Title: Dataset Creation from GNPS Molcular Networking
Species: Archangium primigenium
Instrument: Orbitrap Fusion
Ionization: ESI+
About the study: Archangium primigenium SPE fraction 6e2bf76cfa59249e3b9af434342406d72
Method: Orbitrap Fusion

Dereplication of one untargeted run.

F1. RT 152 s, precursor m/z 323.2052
57.0334 (6)(C3H5O+) 57.0697 (5)(C4H9+) 59.0490 (60)(C3H7O+) 69.0696 (5)(C5H9+) 73.0281 (100)(C3H5O2+) 73.0645 (7)(C4H9O+) 81.0696 (7)(C6H9+) 87.0437 (89)(C4H7O2+) 95.0851 (5)(C7H11+) 101.0593 (40)(C5H9O2+) 103.0749 (6)(C5H11O2+) 109.1009 (5)(C8H13+) 115.0750 (29)(C6H11O2+) 117.0908 (6)(C6H13O2+) 171.1373 (6)(C10H19O2+) 281.0508 (5) 299.0606 (25) 300.0614 (6)
Result: Ion C15H31O7+, likely [M+H]+ of C15H30O7; structure open.

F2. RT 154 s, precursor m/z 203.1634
57.0333 (7)(C3H5O+) 57.0697 (28)(C4H9+) 73.0282 (100)(C3H5O2+) 81.0696 (8)(C6H9+) 87.0437 (8)(C4H7O2+) 87.0801 (15)(C5H11O+) 91.0386 (11)(C3H7O3+) 95.0851 (10)(C7H11+) 105.0694 (8)(C8H9+) 109.1008 (8)(C8H13+) 119.0851 (10)(C9H11+) 129.0905 (39)(C7H13O2+) 133.1007 (11)(C10H13+) 147.1011 (11)(C7H15O3+) 147.1163 (15) 158.0806 (11) 161.0956 (34) 161.1320 (7)
Result: Ion C11H23O3+, likely [M+H]+ of C11H22O3; structure open.

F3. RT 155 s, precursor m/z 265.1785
57.0697 (33)(C4H9+) 59.0489 (77)(C3H7O+) 73.0282 (66)(C3H5O2+) 87.0437 (100)(C4H7O2+) 89.0228 (17)(C3H5O3+) 95.0852 (20)(C7H11+) 101.0593 (38)(C5H9O2+) 109.1008 (18)(C8H13+) 115.0749 (33)(C6H11O2+) 152.0266 (17) 161.0958 (20)(C11H13O+) 167.0549 (21) 177.0905 (40)(C11H13O2+) 205.1218 (23)(C13H17O2+) 219.1373 (16)(C14H19O2+) 239.0945 (19) 247.1321 (29) 265.1787 (36)(precursor)
Result: The ion is C16H25O3+.

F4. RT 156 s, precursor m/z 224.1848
57.0333 (7)(C3H5O+) 57.0697 (25)(C4H9+) 59.0490 (26)(C3H7O+) 71.0489 (6)(C4H7O+) 71.0853 (7)(C5H11+) 73.0282 (49)(C3H5O2+) 73.0645 (100)(C4H9O+) 89.0594 (26)(C4H9O2+) 95.0851 (8)(C7H11+) 99.0437 (7)(C5H7O2+) 109.0644 (7)(C7H9O+) 109.1008 (7)(C8H13+) 127.0750 (7) 131.1062 (18)(C7H15O2+) 133.0856 (6) 137.0958 (6) 155.0698 (20) 207.1374 (18)
Result: Ion C10H26NO4+, likely [M+NH4]+ of C10H22O4; structure open. Likely class: Organooxygen compounds.

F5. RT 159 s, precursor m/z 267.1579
57.0697 (9)(C4H9+) 59.0490 (10)(C3H7O+) 71.0489 (5)(C4H7O+) 73.0281 (100)(C3H5O2+) 87.0437 (6)(C4H7O2+) 89.0594 (66) 95.0851 (5)(C7H11+) 98.9838 (21) 109.1007 (6)(C8H13+) 115.0751 (5)(C6H11O2+) 133.0855 (30) 165.0905 (5)(C10H13O2+) 195.1220 (13) 207.1373 (6)(C13H19O2+) 221.1530 (6)(C14H21O2+) 231.1375 (7)(C15H19O2+) 249.1480 (12)(C15H21O3+) 267.1584 (5)(precursor)
Result: The ion is C15H23O4+.

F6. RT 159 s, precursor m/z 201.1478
55.0541 (41)(C4H7+) 57.0697 (100)(C4H9+) 60.0442 (13) 69.0697 (15)(C5H9+) 71.0489 (26)(C4H7O+) 73.0646 (11)(C4H9O+) 81.0696 (9)(C6H9+) 95.0852 (13)(C7H11+) 101.0593 (61)(C5H9O2+) 109.1008 (9)(C8H13+) 111.0437 (53) 119.0851 (9)(C9H11+) 129.0542 (43)(C6H9O3+) 141.0906 (13)(C8H13O2+) 145.1007 (25) 147.0647 (11) 159.1164 (16) 183.1739 (9)
Result: The ion is C11H21O3+.

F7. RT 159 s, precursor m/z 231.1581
57.0333 (50)(C3H5O+) 57.0697 (53)(C4H9+) 59.0490 (27)(C3H7O+) 60.0442 (53) 69.0697 (45)(C5H9+) 71.0853 (34)(C5H11+) 83.0853 (23)(C6H11+) 86.0599 (41) 90.0547 (25) 93.0696 (30)(C7H9+) 95.0852 (30)(C7H11+) 97.0644 (59)(C6H9O+) 111.0437 (23)(C6H7O2+) 115.0750 (100)(C6H11O2+) 153.0907 (25)(C9H13O2+) 184.1691 (29) 187.0962 (25)(C9H15O4+) 213.1269 (29)
Result: Ion C12H23O4+, likely [M+H]+ of C12H22O4; structure open.

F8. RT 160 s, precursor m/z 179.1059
43.0177 (19)(C2H3O+) 45.0334 (21)(C2H5O+) 57.0697 (15)(C4H9+) 59.0490 (46)(C3H7O+) 73.0282 (100)(C3H5O2+) 89.0594 (18) 105.0695 (15)(C8H9+) 109.1009 (15)(C8H13+) 119.0851 (36)(C9H11+) 121.0644 (20)(C8H9O+) 121.1008 (15)(C9H13+) 123.0800 (14)(C8H11O+) 133.1007 (25)(C10H13+) 136.0754 (13) 137.0958 (13)(C9H13O+) 161.0957 (39)(C11H13O+) 161.1320 (29) 179.1062 (79)(precursor)
Result: The ion is C11H15O2+.

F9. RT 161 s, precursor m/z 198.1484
55.0541 (39)(C4H7+) 57.0697 (100)(C4H9+) 60.0442 (15) 69.0697 (15)(C5H9+) 71.0489 (24)(C4H7O+) 73.0646 (11)(C4H9O+) 83.0488 (9)(C5H7O+) 95.0852 (12)(C7H11+) 101.0593 (58)(C5H9O2+) 109.1009 (8)(C8H13+) 111.0436 (48)(C6H7O2+) 129.0542 (41) 141.0906 (11)(C8H13O2+) 145.1007 (24)(C11H13+) 147.0648 (12) 159.1164 (13) 183.1010 (8) 183.1737 (9)
Result: The ion is C11H20NO2+.

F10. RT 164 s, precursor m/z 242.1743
57.0697 (100)(C4H9+) 69.0697 (55)(C5H9+) 71.0853 (42)(C5H11+) 81.0696 (25)(C6H9+) 83.0852 (30)(C6H11+) 95.0852 (37)(C7H11+) 97.1009 (29)(C7H13+) 99.0437 (27)(C5H7O2+) 107.0852 (29)(C8H11+) 109.1007 (30)(C8H13+) 111.0800 (24)(C7H11O+) 121.1008 (23)(C9H13+) 123.0800 (24)(C8H11O+) 141.0906 (24)(C8H13O2+) 155.0698 (27)(C8H11O3+) 169.0854 (29)(C9H13O3+) 207.1372 (29)(C13H19O2+) 242.1746 (65)(precursor)
Result: The ion is C13H24NO3+.

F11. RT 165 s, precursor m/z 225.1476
57.0697 (33)(C4H9+) 59.0490 (22)(C3H7O+) 71.0489 (10)(C4H7O+) 71.0853 (15)(C5H11+) 73.0282 (13)(C3H5O2+) 73.0645 (100)(C4H9O+) 95.0852 (13)(C7H11+) 99.0437 (12)(C5H7O2+) 109.0644 (16)(C7H9O+) 109.1008 (11)(C8H13+) 123.0800 (12)(C8H11O+) 127.0749 (17)(C7H11O2+) 131.1062 (17)(C7H15O2+) 137.0956 (12)(C9H13O+) 155.0698 (45)(C8H11O3+) 207.1011 (10) 207.1374 (37)(C13H19O2+) 225.1479 (28)(precursor)
Result: The ion is C13H21O3+.

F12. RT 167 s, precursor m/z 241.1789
57.0697 (100)(C4H9+) 69.0697 (47)(C5H9+) 71.0489 (24)(C4H7O+) 71.0853 (46)(C5H11+) 81.0696 (29)(C6H9+) 83.0853 (41)(C6H11+) 95.0852 (37)(C7H11+) 97.1008 (28)(C7H13+) 99.0436 (28)(C5H7O2+) 107.0853 (29)(C8H11+) 109.1007 (32)(C8H13+) 121.1008 (24)(C9H13+) 123.0801 (32)(C8H11O+) 127.0748 (26)(C7H11O2+) 137.0958 (25)(C9H13O+) 155.0698 (34)(C8H11O3+) 169.0856 (31)(C9H13O3+) 207.1375 (24)(C13H19O2+)
Result: The ion is C14H25O3+.
